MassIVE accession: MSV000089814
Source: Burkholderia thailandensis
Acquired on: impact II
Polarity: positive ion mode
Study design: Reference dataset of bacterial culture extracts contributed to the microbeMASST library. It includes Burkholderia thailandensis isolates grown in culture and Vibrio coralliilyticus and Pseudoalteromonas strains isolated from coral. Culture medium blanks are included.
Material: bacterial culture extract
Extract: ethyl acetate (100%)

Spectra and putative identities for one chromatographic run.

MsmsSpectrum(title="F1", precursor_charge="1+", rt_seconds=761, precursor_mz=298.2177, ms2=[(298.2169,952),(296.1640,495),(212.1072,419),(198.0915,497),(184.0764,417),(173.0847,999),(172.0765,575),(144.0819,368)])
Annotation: C20H28NO+ fits the precursor and fragments; [M+H]+ of C20H27NO. Structure not assigned.
Peaks:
144.0819: C10H10N+ (C10H18O lost)
172.0765: C11H10NO+ (C9H18 lost)
184.0764: C12H10NO+ (C8H18 lost)
198.0915: C13H12NO+ (C7H16 lost)
212.1072: C14H14NO+ (C6H14 lost)
298.2169: C20H28NO+ (precursor)

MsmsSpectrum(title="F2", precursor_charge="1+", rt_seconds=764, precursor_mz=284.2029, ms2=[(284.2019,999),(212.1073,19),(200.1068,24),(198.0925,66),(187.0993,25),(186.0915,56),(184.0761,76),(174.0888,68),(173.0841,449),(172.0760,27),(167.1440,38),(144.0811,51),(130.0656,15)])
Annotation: Likely formula C19H25NO ([M+H]+, ion C19H26NO+). Class: Quinolines and derivatives. Estimated probability 0.99.
Peaks:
144.0811: C10H10N+ (C9H16O lost)
167.1440: C11H19O+ (C8H7N lost)
172.0760: C11H10NO+ (C8H16 lost)
184.0761: C12H10NO+ (C7H16 lost)
186.0915: C12H12NO+ (C7H14 lost)
198.0925: C13H12NO+ (C6H14 lost)
200.1068: C13H14NO+ (C6H12 lost)
212.1073: C14H14NO+ (C5H12 lost)
284.2019: C19H26NO+ (precursor)
Chance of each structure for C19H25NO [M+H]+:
3-methyl-2-[(E)-non-2-enyl]-1H-quinolin-4-one, CCCCCCC=CCc1[nH]c2ccccc2c(=O)c1C: 0.55
2-methyl-3-[(Z)-non-2-enyl]-1H-quinolin-4-one, CCCCCCC=CCc1c(C)[nH]c2ccccc2c1=O: 0.06
none of these: 0.39

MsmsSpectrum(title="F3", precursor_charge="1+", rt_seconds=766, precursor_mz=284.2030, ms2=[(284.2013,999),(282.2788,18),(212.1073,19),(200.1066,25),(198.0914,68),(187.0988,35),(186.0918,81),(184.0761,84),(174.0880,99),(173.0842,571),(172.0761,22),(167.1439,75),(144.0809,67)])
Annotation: Likely formula C19H25NO ([M+H]+, ion C19H26NO+). Estimated probability 0.98.
Peaks:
144.0809: C10H10N+ (C9H16O lost)
167.1439: C11H19O+ (C8H7N lost)
184.0761: C12H10NO+ (C7H16 lost)
186.0918: C12H12NO+ (C7H14 lost)
198.0914: C13H12NO+ (C6H14 lost)
200.1066: C13H14NO+ (C6H12 lost)
284.2013: C19H26NO+ (precursor)
Chance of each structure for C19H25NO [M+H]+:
3-methyl-2-[(E)-non-2-enyl]-1H-quinolin-4-one, CCCCCCC=CCc1[nH]c2ccccc2c(=O)c1C: 0.54
2-methyl-3-[(Z)-non-2-enyl]-1H-quinolin-4-one, CCCCCCC=CCc1c(C)[nH]c2ccccc2c1=O: 0.06
none of these: 0.40

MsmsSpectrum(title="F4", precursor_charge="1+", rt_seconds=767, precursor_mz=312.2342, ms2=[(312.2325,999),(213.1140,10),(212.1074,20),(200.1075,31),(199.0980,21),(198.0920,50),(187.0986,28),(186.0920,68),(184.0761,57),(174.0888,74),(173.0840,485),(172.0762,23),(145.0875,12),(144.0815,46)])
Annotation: Level 2: C21H29NO | [M+H]+ | CCCCCCCCC=CCc1[nH]c2ccccc2c(=O)c1C Branching and double-bond position are not determined by this spectrum.
Peaks:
144.0815: C10H10N+ (C11H20O lost)
172.0762: C11H10NO+ (C10H20 lost)
184.0761: C12H10NO+ (C9H20 lost)
186.0920: C12H12NO+ (C9H18 lost)
198.0920: C13H12NO+ (C8H18 lost)
200.1075: C13H14NO+ (C8H16 lost)
212.1074: C14H14NO+ (C7H16 lost)
312.2325: C21H30NO+ (precursor)

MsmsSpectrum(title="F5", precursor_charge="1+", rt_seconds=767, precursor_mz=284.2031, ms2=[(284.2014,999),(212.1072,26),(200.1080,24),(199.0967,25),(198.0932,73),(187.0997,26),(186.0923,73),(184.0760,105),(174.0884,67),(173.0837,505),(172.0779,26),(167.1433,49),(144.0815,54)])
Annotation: Likely formula C19H25NO ([M+H]+, ion C19H26NO+). Estimated probability 0.99.
Peaks:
144.0815: C10H10N+ (C9H16O lost)
167.1433: C11H19O+ (C8H7N lost)
184.0760: C12H10NO+ (C7H16 lost)
186.0923: C12H12NO+ (C7H14 lost)
200.1080: C13H14NO+ (C6H12 lost)
212.1072: C14H14NO+ (C5H12 lost)
284.2014: C19H26NO+ (precursor)
Chance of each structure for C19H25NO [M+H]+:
3-methyl-2-[(E)-non-2-enyl]-1H-quinolin-4-one, CCCCCCC=CCc1[nH]c2ccccc2c(=O)c1C: 0.55
2-methyl-3-[(Z)-non-2-enyl]-1H-quinolin-4-one, CCCCCCC=CCc1c(C)[nH]c2ccccc2c1=O: 0.06
none of these: 0.39

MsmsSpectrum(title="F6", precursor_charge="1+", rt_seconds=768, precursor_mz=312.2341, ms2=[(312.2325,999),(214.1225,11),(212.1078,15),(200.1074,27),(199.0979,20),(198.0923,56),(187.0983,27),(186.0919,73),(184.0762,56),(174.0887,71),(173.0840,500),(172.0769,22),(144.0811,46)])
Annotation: Level 2: C21H29NO | [M+H]+ | CCCCCCCCC=CCc1[nH]c2ccccc2c(=O)c1C Chain, branch and double-bond positions are not determined.
Peaks:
144.0811: C10H10N+ (C11H20O lost)
172.0769: C11H10NO+ (C10H20 lost)
184.0762: C12H10NO+ (C9H20 lost)
186.0919: C12H12NO+ (C9H18 lost)
198.0923: C13H12NO+ (C8H18 lost)
200.1074: C13H14NO+ (C8H16 lost)
212.1078: C14H14NO+ (C7H16 lost)
214.1225: C14H16NO+ (C7H14 lost)
312.2325: C21H30NO+ (precursor)

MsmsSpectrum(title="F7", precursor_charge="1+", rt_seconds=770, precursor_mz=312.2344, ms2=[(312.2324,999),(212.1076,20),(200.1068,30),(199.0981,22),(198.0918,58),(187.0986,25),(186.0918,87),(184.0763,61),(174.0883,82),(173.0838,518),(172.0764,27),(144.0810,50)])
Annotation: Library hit: CCCCCCCCC=CCc1[nH]c2ccccc2c(=O)c1C; C21H29NO; [M+H]+. The spectrum does not place double bonds or branches.
Peaks:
144.0810: C10H10N+ (C11H20O lost)
172.0764: C11H10NO+ (C10H20 lost)
184.0763: C12H10NO+ (C9H20 lost)
186.0918: C12H12NO+ (C9H18 lost)
198.0918: C13H12NO+ (C8H18 lost)
200.1068: C13H14NO+ (C8H16 lost)
212.1076: C14H14NO+ (C7H16 lost)
312.2324: C21H30NO+ (precursor)

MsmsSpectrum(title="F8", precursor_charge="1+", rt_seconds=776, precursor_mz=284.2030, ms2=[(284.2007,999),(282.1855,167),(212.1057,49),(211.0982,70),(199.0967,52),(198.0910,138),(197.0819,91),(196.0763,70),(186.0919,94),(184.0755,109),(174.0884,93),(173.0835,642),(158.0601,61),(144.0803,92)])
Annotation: Likely formula C19H25NO ([M+H]+, ion C19H26NO+). Class: Quinolines and derivatives. Estimated probability 0.96.
Peaks:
144.0803: C10H10N+ (C9H16O lost)
158.0601: C10H8NO+ (C9H18 lost)
184.0755: C12H10NO+ (C7H16 lost)
186.0919: C12H12NO+ (C7H14 lost)
198.0910: C13H12NO+ (C6H14 lost)
212.1057: C14H14NO+ (C5H12 lost)
284.2007: C19H26NO+ (precursor)
Chance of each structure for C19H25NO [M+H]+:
3-methyl-2-[(E)-non-2-enyl]-1H-quinolin-4-one, CCCCCCC=CCc1[nH]c2ccccc2c(=O)c1C: 0.53
2-methyl-3-[(Z)-non-2-enyl]-1H-quinolin-4-one, CCCCCCC=CCc1c(C)[nH]c2ccccc2c1=O: 0.06
none of these: 0.41

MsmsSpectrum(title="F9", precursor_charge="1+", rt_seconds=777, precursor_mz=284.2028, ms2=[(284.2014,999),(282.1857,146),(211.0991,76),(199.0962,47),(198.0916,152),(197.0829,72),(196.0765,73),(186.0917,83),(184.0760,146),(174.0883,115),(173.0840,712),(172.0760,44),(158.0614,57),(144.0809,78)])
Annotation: Likely formula C19H25NO ([M+H]+, ion C19H26NO+). Class: Quinolines and derivatives. Estimated probability 0.96.
Peaks:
144.0809: C10H10N+ (C9H16O lost)
158.0614: C10H8NO+ (C9H18 lost)
172.0760: C11H10NO+ (C8H16 lost)
184.0760: C12H10NO+ (C7H16 lost)
186.0917: C12H12NO+ (C7H14 lost)
198.0916: C13H12NO+ (C6H14 lost)
284.2014: C19H26NO+ (precursor)
Chance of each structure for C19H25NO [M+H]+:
3-methyl-2-[(E)-non-2-enyl]-1H-quinolin-4-one, CCCCCCC=CCc1[nH]c2ccccc2c(=O)c1C: 0.54
2-methyl-3-[(Z)-non-2-enyl]-1H-quinolin-4-one, CCCCCCC=CCc1c(C)[nH]c2ccccc2c1=O: 0.06
none of these: 0.40

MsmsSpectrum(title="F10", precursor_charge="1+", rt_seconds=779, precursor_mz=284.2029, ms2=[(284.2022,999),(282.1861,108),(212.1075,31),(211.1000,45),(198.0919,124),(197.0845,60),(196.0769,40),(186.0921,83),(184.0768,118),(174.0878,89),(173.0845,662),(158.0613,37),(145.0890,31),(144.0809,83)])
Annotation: Likely formula C19H25NO ([M+H]+, ion C19H26NO+). Class: Quinolines and derivatives. Estimated probability 0.97.
Peaks:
144.0809: C10H10N+ (C9H16O lost)
158.0613: C10H8NO+ (C9H18 lost)
184.0768: C12H10NO+ (C7H16 lost)
186.0921: C12H12NO+ (C7H14 lost)
198.0919: C13H12NO+ (C6H14 lost)
212.1075: C14H14NO+ (C5H12 lost)
284.2022: C19H26NO+ (precursor)
Chance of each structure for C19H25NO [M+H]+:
3-methyl-2-[(E)-non-2-enyl]-1H-quinolin-4-one, CCCCCCC=CCc1[nH]c2ccccc2c(=O)c1C: 0.54
2-methyl-3-[(Z)-non-2-enyl]-1H-quinolin-4-one, CCCCCCC=CCc1c(C)[nH]c2ccccc2c1=O: 0.06
none of these: 0.40

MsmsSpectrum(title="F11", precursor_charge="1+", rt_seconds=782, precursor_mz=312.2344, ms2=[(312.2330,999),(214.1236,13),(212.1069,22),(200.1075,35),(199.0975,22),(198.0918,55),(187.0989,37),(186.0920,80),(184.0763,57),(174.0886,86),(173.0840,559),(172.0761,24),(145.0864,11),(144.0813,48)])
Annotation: C21H29NO, [M+H]+, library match (level 2). SMILES c12ccccc1c(=O)c(C)c(CC=CCCCCCCCC)[nH]2 Chain, branch and double-bond positions are not determined.
Peaks:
144.0813: C10H10N+ (C11H20O lost)
172.0761: C11H10NO+ (C10H20 lost)
184.0763: C12H10NO+ (C9H20 lost)
186.0920: C12H12NO+ (C9H18 lost)
198.0918: C13H12NO+ (C8H18 lost)
200.1075: C13H14NO+ (C8H16 lost)
212.1069: C14H14NO+ (C7H16 lost)
214.1236: C14H16NO+ (C7H14 lost)
312.2330: C21H30NO+ (precursor)

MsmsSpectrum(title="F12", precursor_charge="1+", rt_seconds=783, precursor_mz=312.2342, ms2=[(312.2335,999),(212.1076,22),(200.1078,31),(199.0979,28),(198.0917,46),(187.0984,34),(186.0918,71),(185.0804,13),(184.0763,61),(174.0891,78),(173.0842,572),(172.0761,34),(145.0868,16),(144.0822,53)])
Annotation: [M+H]+ of C21H29NO; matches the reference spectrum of c1cccc2c(=O)c(C)c(CC=CCCCCCCCC)[nH]c12. Chain isomers are possible.
Peaks:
144.0822: C10H10N+ (C11H20O lost)
172.0761: C11H10NO+ (C10H20 lost)
184.0763: C12H10NO+ (C9H20 lost)
186.0918: C12H12NO+ (C9H18 lost)
198.0917: C13H12NO+ (C8H18 lost)
200.1078: C13H14NO+ (C8H16 lost)
212.1076: C14H14NO+ (C7H16 lost)
312.2335: C21H30NO+ (precursor)

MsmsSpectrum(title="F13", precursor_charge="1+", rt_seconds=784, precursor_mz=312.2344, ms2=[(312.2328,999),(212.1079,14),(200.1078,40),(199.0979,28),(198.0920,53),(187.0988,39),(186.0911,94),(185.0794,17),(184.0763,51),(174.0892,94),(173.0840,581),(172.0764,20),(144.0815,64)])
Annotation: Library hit: CCCCCCCCC=CCc1[nH]c2ccccc2c(=O)c1C; C21H29NO; [M+H]+. Branching and double-bond position are not determined by this spectrum.
Peaks:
144.0815: C10H10N+ (C11H20O lost)
172.0764: C11H10NO+ (C10H20 lost)
184.0763: C12H10NO+ (C9H20 lost)
186.0911: C12H12NO+ (C9H18 lost)
198.0920: C13H12NO+ (C8H18 lost)
200.1078: C13H14NO+ (C8H16 lost)
212.1079: C14H14NO+ (C7H16 lost)
312.2328: C21H30NO+ (precursor)

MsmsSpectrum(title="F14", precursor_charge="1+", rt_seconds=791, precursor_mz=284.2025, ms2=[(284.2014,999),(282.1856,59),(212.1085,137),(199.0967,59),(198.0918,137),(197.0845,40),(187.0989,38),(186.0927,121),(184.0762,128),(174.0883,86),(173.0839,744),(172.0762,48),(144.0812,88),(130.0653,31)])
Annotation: Likely formula C19H25NO ([M+H]+, ion C19H26NO+). Class: Quinolines and derivatives. Estimated probability 0.99.
Peaks:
130.0653: C9H8N+ (C10H18O lost)
144.0812: C10H10N+ (C9H16O lost)
172.0762: C11H10NO+ (C8H16 lost)
184.0762: C12H10NO+ (C7H16 lost)
186.0927: C12H12NO+ (C7H14 lost)
198.0918: C13H12NO+ (C6H14 lost)
212.1085: C14H14NO+ (C5H12 lost)
284.2014: C19H26NO+ (precursor)
Chance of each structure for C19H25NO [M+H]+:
3-methyl-2-[(E)-non-2-enyl]-1H-quinolin-4-one, CCCCCCC=CCc1[nH]c2ccccc2c(=O)c1C: 0.55
2-methyl-3-[(Z)-non-2-enyl]-1H-quinolin-4-one, CCCCCCC=CCc1c(C)[nH]c2ccccc2c1=O: 0.06
none of these: 0.39

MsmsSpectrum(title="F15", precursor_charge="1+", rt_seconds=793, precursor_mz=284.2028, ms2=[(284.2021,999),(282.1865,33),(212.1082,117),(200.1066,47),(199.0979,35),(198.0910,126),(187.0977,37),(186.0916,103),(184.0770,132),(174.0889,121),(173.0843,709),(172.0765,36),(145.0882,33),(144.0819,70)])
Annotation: Likely formula C19H25NO ([M+H]+, ion C19H26NO+). Class: Quinolines and derivatives. Estimated probability 0.99.
Peaks:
144.0819: C10H10N+ (C9H16O lost)
172.0765: C11H10NO+ (C8H16 lost)
184.0770: C12H10NO+ (C7H16 lost)
186.0916: C12H12NO+ (C7H14 lost)
198.0910: C13H12NO+ (C6H14 lost)
200.1066: C13H14NO+ (C6H12 lost)
212.1082: C14H14NO+ (C5H12 lost)
284.2021: C19H26NO+ (precursor)
Chance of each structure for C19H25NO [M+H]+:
3-methyl-2-[(E)-non-2-enyl]-1H-quinolin-4-one, CCCCCCC=CCc1[nH]c2ccccc2c(=O)c1C: 0.55
2-methyl-3-[(Z)-non-2-enyl]-1H-quinolin-4-one, CCCCCCC=CCc1c(C)[nH]c2ccccc2c1=O: 0.06
none of these: 0.39

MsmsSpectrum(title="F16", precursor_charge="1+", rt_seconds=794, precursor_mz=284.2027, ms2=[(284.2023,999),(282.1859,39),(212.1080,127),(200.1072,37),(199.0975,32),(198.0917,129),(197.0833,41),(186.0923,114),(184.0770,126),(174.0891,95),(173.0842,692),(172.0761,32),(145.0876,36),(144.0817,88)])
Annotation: Likely formula C19H25NO ([M+H]+, ion C19H26NO+). Estimated probability 0.99.
Peaks:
144.0817: C10H10N+ (C9H16O lost)
172.0761: C11H10NO+ (C8H16 lost)
184.0770: C12H10NO+ (C7H16 lost)
186.0923: C12H12NO+ (C7H14 lost)
198.0917: C13H12NO+ (C6H14 lost)
200.1072: C13H14NO+ (C6H12 lost)
212.1080: C14H14NO+ (C5H12 lost)
284.2023: C19H26NO+ (precursor)
Chance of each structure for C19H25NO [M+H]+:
3-methyl-2-[(E)-non-2-enyl]-1H-quinolin-4-one, CCCCCCC=CCc1[nH]c2ccccc2c(=O)c1C: 0.55
2-methyl-3-[(Z)-non-2-enyl]-1H-quinolin-4-one, CCCCCCC=CCc1c(C)[nH]c2ccccc2c1=O: 0.06
none of these: 0.39

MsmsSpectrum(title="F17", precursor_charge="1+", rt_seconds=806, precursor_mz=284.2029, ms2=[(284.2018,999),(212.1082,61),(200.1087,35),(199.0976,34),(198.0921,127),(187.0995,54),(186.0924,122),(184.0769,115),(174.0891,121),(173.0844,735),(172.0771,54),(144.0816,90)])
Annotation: Composition C19H26NO+; not identified further. Estimated probability 1.00.
Peaks:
144.0816: C10H10N+ (C9H16O lost)
172.0771: C11H10NO+ (C8H16 lost)
184.0769: C12H10NO+ (C7H16 lost)
186.0924: C12H12NO+ (C7H14 lost)
198.0921: C13H12NO+ (C6H14 lost)
200.1087: C13H14NO+ (C6H12 lost)
212.1082: C14H14NO+ (C5H12 lost)
284.2018: C19H26NO+ (precursor)

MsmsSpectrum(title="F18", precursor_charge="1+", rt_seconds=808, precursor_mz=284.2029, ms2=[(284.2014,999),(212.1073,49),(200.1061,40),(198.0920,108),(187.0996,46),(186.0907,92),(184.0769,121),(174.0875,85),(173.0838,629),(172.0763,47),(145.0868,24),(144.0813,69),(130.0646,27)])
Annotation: Likely formula C19H25NO ([M+H]+, ion C19H26NO+). Estimated probability 0.99.
Peaks:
130.0646: C9H8N+ (C10H18O lost)
144.0813: C10H10N+ (C9H16O lost)
172.0763: C11H10NO+ (C8H16 lost)
184.0769: C12H10NO+ (C7H16 lost)
186.0907: C12H12NO+ (C7H14 lost)
198.0920: C13H12NO+ (C6H14 lost)
200.1061: C13H14NO+ (C6H12 lost)
212.1073: C14H14NO+ (C5H12 lost)
284.2014: C19H26NO+ (precursor)
Chance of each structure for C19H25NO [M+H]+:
3-methyl-2-[(E)-non-2-enyl]-1H-quinolin-4-one, CCCCCCC=CCc1[nH]c2ccccc2c(=O)c1C: 0.55
2-methyl-3-[(Z)-non-2-enyl]-1H-quinolin-4-one, CCCCCCC=CCc1c(C)[nH]c2ccccc2c1=O: 0.06
none of these: 0.39

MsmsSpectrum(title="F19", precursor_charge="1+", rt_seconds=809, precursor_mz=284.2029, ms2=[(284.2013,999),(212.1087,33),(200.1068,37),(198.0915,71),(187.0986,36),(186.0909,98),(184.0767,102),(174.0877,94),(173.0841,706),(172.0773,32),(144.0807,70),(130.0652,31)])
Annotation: Likely formula C19H25NO ([M+H]+, ion C19H26NO+). Estimated probability 0.99.
Peaks:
130.0652: C9H8N+ (C10H18O lost)
144.0807: C10H10N+ (C9H16O lost)
172.0773: C11H10NO+ (C8H16 lost)
184.0767: C12H10NO+ (C7H16 lost)
186.0909: C12H12NO+ (C7H14 lost)
198.0915: C13H12NO+ (C6H14 lost)
200.1068: C13H14NO+ (C6H12 lost)
212.1087: C14H14NO+ (C5H12 lost)
284.2013: C19H26NO+ (precursor)
Chance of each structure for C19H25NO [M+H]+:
3-methyl-2-[(E)-non-2-enyl]-1H-quinolin-4-one, CCCCCCC=CCc1[nH]c2ccccc2c(=O)c1C: 0.55
2-methyl-3-[(Z)-non-2-enyl]-1H-quinolin-4-one, CCCCCCC=CCc1c(C)[nH]c2ccccc2c1=O: 0.06
none of these: 0.39

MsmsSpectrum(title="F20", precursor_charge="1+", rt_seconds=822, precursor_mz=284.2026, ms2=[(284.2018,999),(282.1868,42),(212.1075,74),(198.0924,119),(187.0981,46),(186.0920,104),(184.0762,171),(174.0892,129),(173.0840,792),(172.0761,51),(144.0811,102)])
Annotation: Likely formula C19H25NO ([M+H]+, ion C19H26NO+). Estimated probability 0.98.
Peaks:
144.0811: C10H10N+ (C9H16O lost)
172.0761: C11H10NO+ (C8H16 lost)
184.0762: C12H10NO+ (C7H16 lost)
186.0920: C12H12NO+ (C7H14 lost)
198.0924: C13H12NO+ (C6H14 lost)
212.1075: C14H14NO+ (C5H12 lost)
284.2018: C19H26NO+ (precursor)
Chance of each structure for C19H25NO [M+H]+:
3-methyl-2-[(E)-non-2-enyl]-1H-quinolin-4-one, CCCCCCC=CCc1[nH]c2ccccc2c(=O)c1C: 0.55
2-methyl-3-[(Z)-non-2-enyl]-1H-quinolin-4-one, CCCCCCC=CCc1c(C)[nH]c2ccccc2c1=O: 0.06
none of these: 0.39

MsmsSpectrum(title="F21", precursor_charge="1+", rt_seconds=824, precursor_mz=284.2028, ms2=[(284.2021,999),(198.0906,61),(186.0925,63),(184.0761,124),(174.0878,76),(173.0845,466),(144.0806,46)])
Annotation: Likely formula C19H25NO ([M+H]+, ion C19H26NO+). Estimated probability 0.98.
Peaks:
144.0806: C10H10N+ (C9H16O lost)
184.0761: C12H10NO+ (C7H16 lost)
186.0925: C12H12NO+ (C7H14 lost)
198.0906: C13H12NO+ (C6H14 lost)
284.2021: C19H26NO+ (precursor)
Chance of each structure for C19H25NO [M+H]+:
3-methyl-2-[(E)-non-2-enyl]-1H-quinolin-4-one, CCCCCCC=CCc1[nH]c2ccccc2c(=O)c1C: 0.54
2-methyl-3-[(Z)-non-2-enyl]-1H-quinolin-4-one, CCCCCCC=CCc1c(C)[nH]c2ccccc2c1=O: 0.06
none of these: 0.40

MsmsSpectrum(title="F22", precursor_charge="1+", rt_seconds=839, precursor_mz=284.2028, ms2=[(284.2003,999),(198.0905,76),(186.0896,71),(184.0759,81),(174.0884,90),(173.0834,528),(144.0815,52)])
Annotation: Likely formula C19H25NO ([M+H]+, ion C19H26NO+). Estimated probability 0.98.
Peaks:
144.0815: C10H10N+ (C9H16O lost)
184.0759: C12H10NO+ (C7H16 lost)
198.0905: C13H12NO+ (C6H14 lost)
284.2003: C19H26NO+ (precursor)
Chance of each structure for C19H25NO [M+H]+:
3-methyl-2-[(E)-non-2-enyl]-1H-quinolin-4-one, CCCCCCC=CCc1[nH]c2ccccc2c(=O)c1C: 0.54
2-methyl-3-[(Z)-non-2-enyl]-1H-quinolin-4-one, CCCCCCC=CCc1c(C)[nH]c2ccccc2c1=O: 0.06
none of these: 0.40

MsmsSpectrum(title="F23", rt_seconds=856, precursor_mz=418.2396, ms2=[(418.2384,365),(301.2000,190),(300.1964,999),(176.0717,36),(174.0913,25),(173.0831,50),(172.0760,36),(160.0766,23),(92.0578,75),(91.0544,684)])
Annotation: No confident match or formula.

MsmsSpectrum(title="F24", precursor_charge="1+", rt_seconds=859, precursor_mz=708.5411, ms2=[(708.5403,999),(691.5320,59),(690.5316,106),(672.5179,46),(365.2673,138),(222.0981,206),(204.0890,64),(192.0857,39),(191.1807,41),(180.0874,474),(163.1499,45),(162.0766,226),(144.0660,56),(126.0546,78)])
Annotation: C41H73NO8, [M+H]+: Bacteriohopanetetrol carbapseudopentose ether or an isomer (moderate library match). CC(CCC(O)C(O)C(O)COC1C(N)C(O)C(O)C1(O)CO)C1CCC2(C)C1CCC1(C)C2CCC2C3(C)CCCC(C)(C)C3CCC21C.
Peaks:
126.0546: C6H8NO2+
144.0660: C6H10NO3+
162.0766: C6H12NO4+
180.0874: C6H14NO5+
191.1807: C14H23+
222.0981: C8H16NO6+
690.5316: C41H72NO7+ (H2O lost)
708.5403: C41H74NO8+ (precursor)

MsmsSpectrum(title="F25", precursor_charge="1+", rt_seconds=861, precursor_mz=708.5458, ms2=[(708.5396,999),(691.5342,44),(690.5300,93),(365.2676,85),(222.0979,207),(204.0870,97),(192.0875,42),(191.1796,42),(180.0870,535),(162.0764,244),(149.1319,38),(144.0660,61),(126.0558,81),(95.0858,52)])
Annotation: Level 3: C41H73NO8 | [M+H]+ | Bacteriohopanetetrol carbapseudopentose ether or isomer | CC(CCC(O)C(O)C(O)COC1C(N)C(O)C(O)C1(O)CO)C1CCC2(C)C1CCC1(C)C2CCC2C3(C)CCCC(C)(C)C3CCC21C.
Peaks:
95.0858: C7H11+
126.0558: C6H8NO2+
144.0660: C6H10NO3+
149.1319: C11H17+
162.0764: C6H12NO4+
180.0870: C6H14NO5+
191.1796: C14H23+
204.0870: C8H14NO5+
222.0979: C8H16NO6+
690.5300: C41H72NO7+ (H2O lost)
708.5396: C41H74NO8+ (precursor)

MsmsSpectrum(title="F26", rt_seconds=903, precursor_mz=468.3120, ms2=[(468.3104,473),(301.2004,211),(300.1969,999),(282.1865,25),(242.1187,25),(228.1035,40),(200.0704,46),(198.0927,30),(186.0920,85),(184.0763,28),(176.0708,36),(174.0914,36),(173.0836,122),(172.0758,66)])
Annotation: Not annotated.

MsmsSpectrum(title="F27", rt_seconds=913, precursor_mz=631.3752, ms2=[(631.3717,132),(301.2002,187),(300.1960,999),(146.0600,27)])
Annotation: Unknown.

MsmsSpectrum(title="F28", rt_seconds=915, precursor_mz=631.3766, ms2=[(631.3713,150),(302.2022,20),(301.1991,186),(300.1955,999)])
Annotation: Unknown.

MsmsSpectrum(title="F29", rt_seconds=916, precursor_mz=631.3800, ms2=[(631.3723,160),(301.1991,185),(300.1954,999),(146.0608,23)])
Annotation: Not annotated.

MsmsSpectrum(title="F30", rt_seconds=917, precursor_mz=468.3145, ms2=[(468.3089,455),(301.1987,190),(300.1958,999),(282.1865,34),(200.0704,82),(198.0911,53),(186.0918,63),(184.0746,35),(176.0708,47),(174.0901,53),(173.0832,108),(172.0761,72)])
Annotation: No confident match or formula.

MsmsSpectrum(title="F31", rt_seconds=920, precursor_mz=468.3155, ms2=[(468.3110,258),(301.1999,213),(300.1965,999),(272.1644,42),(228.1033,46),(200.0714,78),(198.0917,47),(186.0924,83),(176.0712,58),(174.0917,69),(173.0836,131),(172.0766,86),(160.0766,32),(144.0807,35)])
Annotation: No confident match or formula.

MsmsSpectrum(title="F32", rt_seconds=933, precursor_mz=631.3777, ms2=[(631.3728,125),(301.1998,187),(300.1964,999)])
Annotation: Unknown.

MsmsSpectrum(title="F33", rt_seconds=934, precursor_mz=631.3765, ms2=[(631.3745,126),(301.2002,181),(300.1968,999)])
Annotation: Not annotated.
